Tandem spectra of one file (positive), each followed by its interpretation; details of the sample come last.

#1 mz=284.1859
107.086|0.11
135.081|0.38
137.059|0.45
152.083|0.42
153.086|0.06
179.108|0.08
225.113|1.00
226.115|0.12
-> Ion formula C15H26NO4+; adduct and structure open. Confidence 1.00. Eluted at 217 s.
Peak assignments: m/z 225.113 C12H17O4+ loss of C3H9N | m/z 152.083 C9H12O2+• | m/z 137.059 C8H9O2+ | m/z 135.081 C9H11O+ | m/z 107.086 C8H11+

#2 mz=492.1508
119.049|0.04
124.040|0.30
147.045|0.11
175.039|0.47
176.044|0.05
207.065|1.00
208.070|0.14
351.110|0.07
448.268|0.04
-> Ion C23H26NO11+, likely [M+H]+ of C23H25NO11; structure open. Likely class: Cinnamic acids and derivatives. Confidence 0.96. Eluted at 203 s.
Structure candidates for C23H25NO11 [M+H]+, most likely first: COc1cc(C=CC(=O)OCC2OC(OC(=O)c3cccnc3)C(O)C(O)C2O)cc(OC)c1O (in silico) (21%) | none of these (79%)
Peak assignments: m/z 207.065 C11H11O4+ | m/z 175.039 C10H7O3+ | m/z 147.045 C9H7O2+ | m/z 124.040 C6H6NO2+ | m/z 119.049 C8H7O+

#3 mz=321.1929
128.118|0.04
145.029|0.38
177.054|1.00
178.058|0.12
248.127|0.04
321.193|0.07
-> Ion C16H25N4O3+, likely [M+H]+ of C16H24N4O3; structure open. Likely class: Cinnamic acids and derivatives. Confidence 0.98. Eluted at 202 s.
Structure candidates for C16H24N4O3 [M+H]+, most likely first: CN=C(N)NCCCCNC(=O)C=Cc1ccc(O)c(OC)c1 (in silico) (20%) | none of these (80%)
Peak assignments: m/z 321.193 precursor | m/z 177.054 C10H9O3+ | m/z 145.029 C9H5O2+ | m/z 128.118 C6H14N3+

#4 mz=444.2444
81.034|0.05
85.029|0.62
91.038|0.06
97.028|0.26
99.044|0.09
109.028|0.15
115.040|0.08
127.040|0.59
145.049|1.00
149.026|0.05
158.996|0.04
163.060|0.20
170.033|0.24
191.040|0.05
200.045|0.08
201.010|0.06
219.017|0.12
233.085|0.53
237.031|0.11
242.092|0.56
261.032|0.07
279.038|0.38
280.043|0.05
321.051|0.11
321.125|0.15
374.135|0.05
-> Ion C18H38NO11+, likely [M+NH4]+ of C18H34O11; structure open. Confidence 0.98. Eluted at 212 s.
Peak assignments: m/z 163.060 C6H11O5+ | m/z 145.049 C6H9O4+ | m/z 127.040 C6H7O3+ | m/z 115.040 C5H7O3+ | m/z 109.028 C6H5O2+ | m/z 99.044 C5H7O2+ | m/z 97.028 C5H5O2+ | m/z 85.029 C4H5O2+ | m/z 81.034 C5H5O+

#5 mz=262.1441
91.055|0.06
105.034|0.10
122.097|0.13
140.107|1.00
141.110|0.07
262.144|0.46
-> Ion C15H20NO3+, likely [M+H]+ of C15H19NO3; structure open. Likely class: Benzene and substituted derivatives. Confidence 1.00. Eluted at 191 s.
Structure candidates for C15H19NO3 [M+H]+, most likely first: CN1C2CC(O)CC1C(OC(=O)c1ccccc1)C2 (7%) | CN1C2CC(OC(=O)c3ccccc3)CC1C(O)C2 (6%) | Hydroxytropacocaine, CN1C2CCC1(O)CC(OC(=O)c1ccccc1)C2 (3%) | none of these (84%)
Peak assignments: m/z 262.144 precursor | m/z 140.107 C8H14NO+ | m/z 122.097 C8H12N+ | m/z 105.034 C7H5O+ | m/z 91.055 C7H7+

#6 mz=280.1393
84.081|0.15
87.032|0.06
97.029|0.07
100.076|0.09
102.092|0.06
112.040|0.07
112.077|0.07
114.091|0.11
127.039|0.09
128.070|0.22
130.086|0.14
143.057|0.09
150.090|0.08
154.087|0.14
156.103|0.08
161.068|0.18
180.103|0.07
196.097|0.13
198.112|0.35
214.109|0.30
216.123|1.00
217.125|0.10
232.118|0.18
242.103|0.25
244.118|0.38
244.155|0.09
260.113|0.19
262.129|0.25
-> Ion C11H22NO7+, likely [M+H]+ of C11H21NO7; structure open. Likely class: Carboxylic acids and derivatives. Confidence 0.95. Eluted at 20 s.
Structure candidates for C11H21NO7 [M+H]+, most likely first: CC(C)C(NCC(=O)C(O)C(O)C(O)CO)C(=O)O (22%) | N-(1-Deoxy-1-fructosyl)valine, CC(C)C(NCC1(O)OC(CO)C(O)C1O)C(=O)O (20%) | N-(1-deoxy-fructopyranos-1-yl)-valine betaine, CC(C)C(NCC1(O)OCC(O)C(O)C1O)C(=O)O (19%) | CC(C)C(NC(C=O)C(O)C(O)C(O)CO)C(=O)O (8%) | none of these (31%)
Peak assignments: m/z 262.129 C11H20NO6+ loss of H2O | m/z 244.118 C11H18NO5+ loss of 2 H2O | m/z 232.118 C10H18NO5+ loss of CH4O2 | m/z 216.123 C10H18NO4+ loss of CH2O2 + H2O | m/z 198.112 C10H16NO3+ loss of CH6O4 | m/z 196.097 C10H14NO3+ loss of CH8O4 | m/z 180.103 C10H14NO2+ | m/z 156.103 C8H14NO2+ | m/z 130.086 C6H12NO2+ | m/z 128.070 C6H10NO2+ | m/z 127.039 C6H7O3+ | m/z 114.091 C6H12NO+ | m/z 112.077 C6H10NO+ | m/z 112.040 C5H6NO2+ | m/z 102.092 C5H12NO+ | m/z 100.076 C5H10NO+ | m/z 97.029 C5H5O2+ | m/z 84.081 C5H10N+

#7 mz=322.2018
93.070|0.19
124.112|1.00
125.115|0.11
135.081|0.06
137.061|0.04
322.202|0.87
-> Ion C18H28NO4+, likely [M+H]+ of C18H27NO4; structure open. Confidence 0.98. Eluted at 245 s.
Peak assignments: m/z 322.202 precursor | m/z 137.061 C8H9O2+ | m/z 135.081 C9H11O+ | m/z 124.112 C8H14N+ | m/z 93.070 C7H9+

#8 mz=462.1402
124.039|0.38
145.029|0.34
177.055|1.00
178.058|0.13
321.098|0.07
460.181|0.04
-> Ion C22H24NO10+, likely [M+H]+ of C22H23NO10; structure open. Likely class: Cinnamic acids and derivatives. Confidence 0.95. Eluted at 199 s.
Structure candidates for C22H23NO10 [M+H]+, most likely first: COc1cc(C=CC(=O)OCC2OC(OC(=O)c3cccnc3)C(O)C(O)C2O)ccc1O (in silico) (10%) | COc1cc(C=CC(=O)OCC2OC([n+]3cccc(C(=O)[O-])c3)C(O)C(O)C2O)ccc1O (in silico) (6%) | none of these (84%)
Peak assignments: m/z 321.098 C16H17O7+ | m/z 177.055 C10H9O3+ | m/z 145.029 C9H5O2+ | m/z 124.039 C6H6NO2+

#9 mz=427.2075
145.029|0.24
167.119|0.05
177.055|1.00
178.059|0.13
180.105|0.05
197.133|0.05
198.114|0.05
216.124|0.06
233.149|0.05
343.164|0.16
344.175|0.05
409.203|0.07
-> Ion C20H31N2O8+, likely [M+H]+ of C20H30N2O8; structure open. Likely class: Cinnamic acids and derivatives. Confidence 0.93. Eluted at 63 s.
Structure candidates for C20H30N2O8 [M+H]+, most likely first: COc1cc(C=CC(=O)NCCCCNCC(=O)C(O)C(O)C(O)CO)ccc1O (in silico) (21%) | none of these (79%)
Peak assignments: m/z 343.164 C19H23N2O4+ loss of CH8O4 | m/z 216.124 C10H18NO4+ | m/z 198.114 C10H16NO3+ | m/z 197.133 C15H17+ | m/z 177.055 C10H9O3+ | m/z 167.119 C9H15N2O+ | m/z 145.029 C9H5O2+

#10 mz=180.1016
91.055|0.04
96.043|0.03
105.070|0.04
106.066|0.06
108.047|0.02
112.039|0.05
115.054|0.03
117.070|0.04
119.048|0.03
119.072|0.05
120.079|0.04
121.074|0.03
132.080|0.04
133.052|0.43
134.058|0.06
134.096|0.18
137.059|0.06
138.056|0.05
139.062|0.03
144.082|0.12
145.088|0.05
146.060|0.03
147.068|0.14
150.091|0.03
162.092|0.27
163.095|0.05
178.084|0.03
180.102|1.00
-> Ion C10H14NO2+, likely [M+H]+ of C10H13NO2; structure open. Confidence 0.92. Eluted at 26 s.
Peak assignments: m/z 180.102 precursor | m/z 162.092 C10H12NO+ loss of H2O | m/z 150.091 C9H12NO+ loss of CH2O | m/z 147.068 C9H9NO+• | m/z 146.060 C9H8NO+ loss of CH6O | m/z 138.056 C7H8NO2+ loss of C3H6 | m/z 134.096 C9H12N+ loss of CH2O2 | m/z 133.052 C8H7NO+• | m/z 132.080 C9H10N+ loss of CH4O2 | m/z 117.070 C9H9+ loss of CH5NO2 | m/z 115.054 C9H7+ loss of CH7NO2 | m/z 112.039 C5H6NO2+ loss of C5H8 | m/z 106.066 C7H8N+ loss of C3H6O2 | m/z 105.070 C8H9+ loss of C2H5NO2 | m/z 91.055 C7H7+ loss of C3H7NO2

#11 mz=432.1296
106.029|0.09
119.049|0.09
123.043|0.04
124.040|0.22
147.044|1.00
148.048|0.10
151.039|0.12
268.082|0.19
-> Ion C21H22NO9+, likely [M+H]+ of C21H21NO9; structure open. Confidence 0.92. Eluted at 234 s.
Structure candidates for C21H21NO9 [M+H]+, most likely first: O=C(C=Cc1ccc(O)cc1)OC1OC(COC(=O)c2cccnc2)C(O)C(O)C1O (in silico) (15%) | O=C(C=Cc1ccc(O)cc1)OCC1OC(OC(=O)c2cccnc2)C(O)C(O)C1O (in silico) (4%) | none of these (81%)
Peak assignments: m/z 268.082 C12H14NO6+ | m/z 151.039 C8H7O3+ | m/z 147.044 C9H7O2+ | m/z 124.040 C6H6NO2+ | m/z 119.049 C8H7O+ | m/z 106.029 C6H4NO+

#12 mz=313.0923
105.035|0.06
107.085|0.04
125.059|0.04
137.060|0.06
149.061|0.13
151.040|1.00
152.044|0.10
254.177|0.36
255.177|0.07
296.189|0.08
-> Ion formula C14H17O8+; adduct and structure open. Confidence 0.99. Eluted at 235 s.
Peak assignments: m/z 151.040 C8H7O3+ | m/z 149.061 C9H9O2+ | m/z 137.060 C8H9O2+ | m/z 125.059 C7H9O2+ | m/z 107.085 C8H11+

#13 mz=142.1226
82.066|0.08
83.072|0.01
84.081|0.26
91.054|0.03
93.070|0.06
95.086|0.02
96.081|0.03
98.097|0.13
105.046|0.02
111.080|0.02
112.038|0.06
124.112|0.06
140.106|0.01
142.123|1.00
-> Ion formula C8H16NO+; adduct and structure open. Confidence 1.00. Eluted at 20 s.
Peak assignments: m/z 142.123 precursor | m/z 124.112 C8H14N+ loss of H2O | m/z 111.080 C7H11O+ loss of CH5N | m/z 98.097 C6H12N+ loss of C2H4O | m/z 96.081 C6H10N+ loss of C2H6O | m/z 95.086 C7H11+ loss of CH5NO | m/z 93.070 C7H9+ loss of CH7NO | m/z 84.081 C5H10N+ loss of C3H6O | m/z 82.066 C5H8N+ loss of C3H8O

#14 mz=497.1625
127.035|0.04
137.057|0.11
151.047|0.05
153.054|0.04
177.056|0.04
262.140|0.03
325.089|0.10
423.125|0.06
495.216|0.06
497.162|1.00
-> Unknown. Eluted at 232 s.

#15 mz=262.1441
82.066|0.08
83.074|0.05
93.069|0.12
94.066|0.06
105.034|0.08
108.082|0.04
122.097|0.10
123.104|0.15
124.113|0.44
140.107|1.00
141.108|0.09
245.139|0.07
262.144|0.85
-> Ion C15H20NO3+, likely [M+H]+ of C15H19NO3; structure open. Likely class: Benzene and substituted derivatives. Confidence 0.90. Eluted at 232 s.
Structure candidates for C15H19NO3 [M+H]+, most likely first: CN1C2CC(O)CC1C(OC(=O)c1ccccc1)C2 (4%) | CN1C2CC(OC(=O)c3ccccc3)CC1C(O)C2 (4%) | Hydroxytropacocaine, CN1C2CCC1(O)CC(OC(=O)c1ccccc1)C2 (3%) | none of these (89%)
Peak assignments: m/z 262.144 precursor | m/z 140.107 C8H14NO+ | m/z 124.113 C8H14N+ | m/z 122.097 C8H12N+ | m/z 105.034 C7H5O+ | m/z 93.069 C7H9+

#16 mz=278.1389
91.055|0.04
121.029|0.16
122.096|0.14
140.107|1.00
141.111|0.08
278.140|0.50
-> Ion formula C15H20NO4+; adduct and structure open. Likely class: Benzene and substituted derivatives. Confidence 1.00. Eluted at 76 s.
Peak assignments: m/z 278.140 precursor | m/z 140.107 C8H14NO+ | m/z 122.096 C8H12N+ | m/z 121.029 C7H5O2+ | m/z 91.055 C7H7+

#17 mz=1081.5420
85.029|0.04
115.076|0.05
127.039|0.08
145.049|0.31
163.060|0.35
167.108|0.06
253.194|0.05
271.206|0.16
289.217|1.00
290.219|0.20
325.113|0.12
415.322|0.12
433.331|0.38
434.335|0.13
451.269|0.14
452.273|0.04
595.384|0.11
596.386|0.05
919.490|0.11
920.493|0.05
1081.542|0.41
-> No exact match. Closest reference: Tomatoside A, CC(CCC1(O)OC2CC3C4CCC5CC(OC6OC(CO)C(OC7OC(CO)C(O)C(O)C7OC7OC(CO)C(O)C(O)C7O)C(O)C6O)CCC5(C)C4CCC3(C)C2C1C)COC1OC(CO)C(O)C(O)C1O ([M+H-H2O]+ 1065.5476), shifted by +15.9949 (+O). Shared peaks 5, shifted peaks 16. That gives C51H85O24+. Probably an extra oxygen (hydroxylated or oxidized form); the site is not known. The formula is firmer than the structure. Eluted at 254 s.
Peak assignments: m/z 1081.542 precursor | m/z 595.384 C33H55O9+ | m/z 451.269 C25H39O7+ | m/z 433.331 C27H45O4+ | m/z 325.113 C12H21O10+ | m/z 289.217 C19H29O2+ | m/z 271.206 C19H27O+ | m/z 167.108 C10H15O2+ | m/z 163.060 C6H11O5+ | m/z 145.049 C6H9O4+ | m/z 115.076 C6H11O2+

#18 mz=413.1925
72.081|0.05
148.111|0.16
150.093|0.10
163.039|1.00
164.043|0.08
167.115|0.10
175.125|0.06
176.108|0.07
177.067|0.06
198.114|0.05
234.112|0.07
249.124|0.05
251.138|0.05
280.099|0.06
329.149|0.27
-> Ion C19H29N2O8+, likely [M+H]+ of C19H28N2O8; structure open. Likely class: Cinnamic acids and derivatives. Confidence 0.94. Eluted at 47 s.
Structure candidates for C19H28N2O8 [M+H]+, most likely first: O=C(C=Cc1ccc(O)c(O)c1)NCCCCNCC(=O)C(O)C(O)C(O)CO (in silico) (18%) | none of these (82%)
Peak assignments: m/z 329.149 C18H21N2O4+ loss of CH8O4 | m/z 249.124 C13H17N2O3+ | m/z 234.112 C13H16NO3+ | m/z 177.067 C9H9N2O2+ | m/z 176.108 C11H14NO+ | m/z 163.039 C9H7O3+ | m/z 148.111 C10H14N+ | m/z 72.081 C4H10N+

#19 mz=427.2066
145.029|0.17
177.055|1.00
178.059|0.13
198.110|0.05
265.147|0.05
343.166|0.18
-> Ion C20H31N2O8+, likely [M+H]+ of C20H30N2O8; structure open. Likely class: Cinnamic acids and derivatives. Confidence 0.95. Eluted at 112 s.
Structure candidates for C20H30N2O8 [M+H]+, most likely first: COc1cc(C=CC(=O)NCCCCNCC(=O)C(O)C(O)C(O)CO)ccc1O (in silico) (21%) | none of these (79%)
Peak assignments: m/z 343.166 C19H23N2O4+ loss of CH8O4 | m/z 177.055 C10H9O3+ | m/z 145.029 C9H5O2+

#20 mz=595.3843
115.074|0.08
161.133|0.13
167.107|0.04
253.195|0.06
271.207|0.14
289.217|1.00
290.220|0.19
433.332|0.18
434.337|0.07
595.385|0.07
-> Ion C33H55O9+, likely [M+H]+ of C33H54O9; structure open. Likely class: Steroids and steroid derivatives. Confidence 0.93. Eluted at 252 s.
Peak assignments: m/z 595.385 precursor | m/z 433.332 C27H45O4+ | m/z 289.217 C19H29O2+ | m/z 253.195 C19H25+ | m/z 167.107 C10H15O2+ | m/z 161.133 C12H17+

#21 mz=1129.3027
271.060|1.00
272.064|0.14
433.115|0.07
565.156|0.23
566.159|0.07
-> Ion formula C52H57O28+; adduct and structure open. Confidence 0.99. Eluted at 242 s.
Structure candidates for C26H28O14 [2M+H]+, most likely first: Apiin, O=c1cc(-c2ccc(O)cc2)oc2cc(OC3OC(CO)C(O)C(O)C3OC3OCC(O)(CO)C3O)cc(O)c12 (17%) | none of these (83%)
Peak assignments: m/z 433.115 C21H21O10+ | m/z 271.060 C15H11O5+

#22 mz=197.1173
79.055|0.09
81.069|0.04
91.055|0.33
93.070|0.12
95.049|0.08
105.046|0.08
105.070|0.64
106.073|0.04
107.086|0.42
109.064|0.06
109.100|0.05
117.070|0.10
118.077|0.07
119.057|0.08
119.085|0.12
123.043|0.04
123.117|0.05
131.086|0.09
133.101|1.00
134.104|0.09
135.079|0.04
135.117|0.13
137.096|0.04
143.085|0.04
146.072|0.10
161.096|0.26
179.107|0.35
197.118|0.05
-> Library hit: Loliolide; C11H16O3; [M+H]+; CC1(C)CC(O)CC2(C)OC(=O)C=C12. Compound class: Benzofurans. Eluted at 224 s.
Peak assignments: m/z 197.118 precursor | m/z 179.107 C11H15O2+ loss of H2O | m/z 161.096 C11H13O+ loss of 2 H2O | m/z 146.072 C10H10O+• | m/z 137.096 C9H13O+ loss of C2H4O2 | m/z 135.117 C10H15+ loss of CH2O3 | m/z 133.101 C10H13+ loss of CH2O2 + H2O | m/z 131.086 C10H11+ loss of CH6O3 | m/z 123.117 C9H15+ loss of C2H2O3 | m/z 119.085 C9H11+ loss of C2H6O3 | m/z 117.070 C9H9+ loss of C2H8O3 | m/z 109.064 C7H9O+ loss of C4H8O2 | m/z 107.086 C8H11+ loss of C3H6O3 | m/z 105.070 C8H9+ loss of C3H8O3 | m/z 95.049 C6H7O+ | m/z 93.070 C7H9+ | m/z 91.055 C7H7+ | m/z 81.069 C6H9+ | m/z 79.055 C6H7+

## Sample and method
Source given for the study: food metagenome
Instrument: maXis
Sample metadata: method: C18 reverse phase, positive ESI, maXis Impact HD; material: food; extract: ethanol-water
Dataset: GFOP - Food - Plate1-26;28
Repository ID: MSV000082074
